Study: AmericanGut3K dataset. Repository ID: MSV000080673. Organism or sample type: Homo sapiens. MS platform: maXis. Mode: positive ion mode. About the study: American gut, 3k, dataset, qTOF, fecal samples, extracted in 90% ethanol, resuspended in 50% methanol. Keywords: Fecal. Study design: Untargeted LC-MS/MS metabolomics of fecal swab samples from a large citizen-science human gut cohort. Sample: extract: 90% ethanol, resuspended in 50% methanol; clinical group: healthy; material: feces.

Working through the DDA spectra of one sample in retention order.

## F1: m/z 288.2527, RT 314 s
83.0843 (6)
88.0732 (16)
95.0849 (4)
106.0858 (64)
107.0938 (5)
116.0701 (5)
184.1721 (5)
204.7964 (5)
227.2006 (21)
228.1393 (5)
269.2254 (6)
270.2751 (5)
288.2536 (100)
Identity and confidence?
Main product ions: 227.2006 C14H27O2+, 116.0701 C5H10NO2+, 106.0858 C4H12NO2+, 95.0849 C7H11+, 83.0843 C6H11+. Lauryl diethanolamide, CCCCCCCCCCCC(=O)N(CCO)CCO or a close isomer (C16H33NO3, [M+H]+). Class: Fatty Acyls. Confidence 0.95.
Possible structures for C16H33NO3 [M+H]+ (probability): Lauryl diethanolamide, CCCCCCCCCCCC(=O)N(CCO)CCO 15% | none of these 85%

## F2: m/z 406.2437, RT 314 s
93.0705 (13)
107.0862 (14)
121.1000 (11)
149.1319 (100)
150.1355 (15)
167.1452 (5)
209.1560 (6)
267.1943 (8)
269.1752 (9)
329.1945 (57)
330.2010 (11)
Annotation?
Fragments: 329.1945 C17H29O6+, 149.1319 C11H17+, 107.0862 C8H11+. Ion C19H36NO8+, likely [M+NH4]+ of C19H32O8; structure open. Class: Carboxylic acids and derivatives. Confidence 0.96.

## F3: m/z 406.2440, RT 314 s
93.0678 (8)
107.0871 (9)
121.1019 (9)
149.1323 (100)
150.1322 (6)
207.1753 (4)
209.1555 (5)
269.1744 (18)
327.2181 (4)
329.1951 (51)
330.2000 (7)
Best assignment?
Peaks explained: 329.1951 C17H29O6+, 269.1744 C15H25O4+, 149.1323 C11H17+, 121.1019 C9H13+. Ion C19H36NO8+, likely [M+NH4]+ of C19H32O8; structure open. Confidence 0.97.

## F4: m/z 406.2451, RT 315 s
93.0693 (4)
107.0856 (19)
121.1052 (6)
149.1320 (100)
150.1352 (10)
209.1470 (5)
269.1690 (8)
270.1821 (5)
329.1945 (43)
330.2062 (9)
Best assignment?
Peaks explained: 329.1945 C17H29O6+, 149.1320 C11H17+, 107.0856 C8H11+, 93.0693 C7H9+. Ion C19H36NO8+, likely [M+NH4]+ of C19H32O8; structure open. Confidence 0.96.

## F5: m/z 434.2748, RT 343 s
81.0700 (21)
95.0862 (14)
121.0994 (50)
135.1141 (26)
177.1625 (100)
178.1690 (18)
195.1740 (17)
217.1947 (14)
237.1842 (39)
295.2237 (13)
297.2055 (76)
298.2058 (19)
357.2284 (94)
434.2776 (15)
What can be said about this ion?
Ion C21H40NO8+, likely [M+NH4]+ of C21H36O8; structure open. Confidence 0.97.
Possible structures for C21H36O8 [M+NH4]+ (probability): [7-acetyloxy-4,4-bis(3-acetyloxypropyl)heptyl] acetate, CC(=O)OCCCC(CCCOC(C)=O)(CCCOC(C)=O)CCCOC(C)=O 7% | [(2S,3S,4R)-2,3,4-triacetyloxytridecyl] acetate, CCCCCCCCCC(OC(C)=O)C(OC(C)=O)C(COC(C)=O)OC(C)=O 5% | none of these 88%

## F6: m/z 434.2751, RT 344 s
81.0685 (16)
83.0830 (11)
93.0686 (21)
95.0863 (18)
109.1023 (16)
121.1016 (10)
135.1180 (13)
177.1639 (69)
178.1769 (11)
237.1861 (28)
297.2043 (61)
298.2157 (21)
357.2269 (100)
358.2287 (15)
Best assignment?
Composition C21H40NO8+; not identified further. Class: Carboxylic acids and derivatives. Confidence 1.00.

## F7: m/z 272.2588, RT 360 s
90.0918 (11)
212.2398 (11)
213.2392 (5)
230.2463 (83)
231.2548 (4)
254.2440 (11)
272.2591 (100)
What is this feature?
Assigned ions: 230.2463 C14H32NO+, 90.0918 C4H12NO+. Composition C16H34NO2+; not identified further. Confidence 1.00.

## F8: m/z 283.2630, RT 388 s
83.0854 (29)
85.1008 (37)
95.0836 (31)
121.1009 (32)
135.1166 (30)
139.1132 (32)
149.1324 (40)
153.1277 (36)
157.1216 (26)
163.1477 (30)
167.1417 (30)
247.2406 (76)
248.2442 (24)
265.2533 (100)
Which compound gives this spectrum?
Assigned ions: 265.2533 C18H33O+, 247.2406 C18H31+, 153.1277 C10H17O+, 149.1324 C11H17+, 121.1009 C9H13+, 85.1008 C6H13+. Composition C18H35O2+; not identified further. Confidence 1.00.

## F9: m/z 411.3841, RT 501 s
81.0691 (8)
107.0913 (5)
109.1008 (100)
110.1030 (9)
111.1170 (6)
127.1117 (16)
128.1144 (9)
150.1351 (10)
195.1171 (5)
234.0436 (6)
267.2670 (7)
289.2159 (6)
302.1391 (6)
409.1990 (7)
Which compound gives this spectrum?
Peaks explained: 127.1117 C8H15O+, 109.1008 C8H13+, 81.0691 C6H9+. Composition C26H51O3+; not identified further. Confidence 1.00.
